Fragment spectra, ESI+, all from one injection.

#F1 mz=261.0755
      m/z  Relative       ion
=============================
 261.0757     10000 precursor
 177.0907      2451 C11H13O2+ (loss of C3O3)
 205.0858      2335 C12H13O3+ (loss of C2O2)
 243.0647      1389 C14H11O4+ (loss of H2O)
 242.0884      1112
 219.0644      1049 C12H11O4+ (loss of C2H2O)
 217.0855       872 C13H13O3+ (loss of CO2)
 187.0750       736 C12H11O2+ (loss of C2H2O3)
 151.0726       730
 233.0804       679 C13H13O4+ (loss of CO)
 215.0700       622 C13H11O3+ (loss of CH2O2)
 181.0831       542
 216.0179       446
 163.0725       385
 232.0681       375
 216.0743       356
 234.1597       336
 161.1319       317
What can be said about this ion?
The ion is C14H13O5+. Confidence 0.99. Retention time: 2.5 min.

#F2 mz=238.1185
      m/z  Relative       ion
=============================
 220.1078     10000 C11H14N3O2+ (loss of H2O)
 238.1193      4883 precursor
 198.1122      4602 C10H16NO3+ (loss of CN2)
 197.0806      2610
 164.1067      1260 C10H14NO+ (loss of CH2N2O2)
 137.0596       705 C8H9O2+
 221.1115       511
 122.0599       493 C7H8NO+
 192.1131       439 C10H14N3O+ (loss of CH2O2)
 153.0908       435 C9H13O2+ (loss of C2H3N3O)
Which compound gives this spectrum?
Best ion formula, uncertain: C11H16N3O3+. Confidence 0.51. Retention time: 2.5 min.

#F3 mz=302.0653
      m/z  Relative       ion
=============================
 274.0706     10000 C14H12NO5+ (loss of CO)
 231.0649      5781 C13H11O4+ (loss of C2HNO2)
 203.0700      4714 C12H11O3+ (loss of C3HNO3)
 259.0597      3533 C14H11O5+ (loss of HNCO)
 246.0757      1718 C13H12NO4+ (loss of C2O2)
 302.0652      1516 precursor
 175.0750      1383
 125.0596      1237
 102.0912       951
 275.0745       895
 218.0808       834 C12H12NO3+ (loss of C3O3)
 201.0543       792 C12H9O3+
 257.0437       626 C14H9O5+ (loss of CH3NO)
 139.0752       570
 232.0685       538
 260.0615       439
 285.0376       424
Identity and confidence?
Likely formula C15H11NO6 ([M+H]+, ion C15H12NO6+). Confidence 0.92. Retention time: 2.4 min.

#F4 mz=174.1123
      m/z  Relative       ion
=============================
  86.0963     10000 C5H12N+ (loss of C3H4O3)
 132.1017      3521 C6H14NO2+ (loss of C2H2O)
 128.1068      2969 C7H14NO+ (loss of CH2O2)
 113.0959       492
Best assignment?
[M+H]+ of N-acetyl-l-leucine (C8H15NO3); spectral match. CC(=O)NC(CC(C)C)C(=O)O Ambiguous: N-Acetyl-D-allo-isoleucine (CCC(C)C(N=C(C)O)C(=O)O) fits too. (Carboxylic acids and derivatives). Retention time: 2.4 min.

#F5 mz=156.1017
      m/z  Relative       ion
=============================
  58.0653     10000
 128.1068      9694
  86.0963      8980
  95.0490      6933 C6H7O+ (loss of C2H7NO)
 156.1014      6444 precursor
  81.0698      5629 C6H9+ (loss of C2H5NO2)
 137.0596      5034
 109.0647      4749 C7H9O+ (loss of CH5NO)
  72.0807      4647
  67.0543      4524 C5H7+ (loss of C3H7NO2)
  97.0647      4278 C6H9O+ (loss of C2H5NO)
  69.0699      3248 C5H9+ (loss of C3H5NO2)
  56.9650      2965
 111.0803      2948 C7H11O+ (loss of CH3NO)
 109.1011      2778
 139.0751      2706 C8H11O2+ (loss of NH3)
  95.0854      2562 C7H11+ (loss of CH3NO2)
  83.0854      2547 C6H11+ (loss of C2H3NO2)
What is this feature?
The ion is C8H14NO2+. Confidence 1.00. Retention time: 2.4 min.

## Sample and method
Species: Alternaria
MS platform: Q Exactive
Method: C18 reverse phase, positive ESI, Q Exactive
Material: fungal culture extract
Time: 3 weeks
Extract: ethyl acetate
Project: Chemical and Genetic Fungal Diversity
